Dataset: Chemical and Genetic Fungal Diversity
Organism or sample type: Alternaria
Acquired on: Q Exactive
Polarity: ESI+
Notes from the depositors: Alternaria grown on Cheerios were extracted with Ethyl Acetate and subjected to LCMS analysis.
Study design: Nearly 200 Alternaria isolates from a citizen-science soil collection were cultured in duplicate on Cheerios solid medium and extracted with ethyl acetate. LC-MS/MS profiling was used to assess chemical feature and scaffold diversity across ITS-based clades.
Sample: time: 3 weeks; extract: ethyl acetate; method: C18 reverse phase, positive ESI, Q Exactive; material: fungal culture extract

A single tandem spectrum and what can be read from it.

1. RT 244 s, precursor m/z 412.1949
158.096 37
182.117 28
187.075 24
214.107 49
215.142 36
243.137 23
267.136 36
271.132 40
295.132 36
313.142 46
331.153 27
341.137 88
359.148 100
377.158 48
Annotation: Fragments: 377.158 C20H25O7+, 359.148 C20H23O6+, 341.137 C20H21O5+, 214.107 C10H16NO4+. Ion formula C20H30NO8+; adduct and structure open. Confidence 1.00.
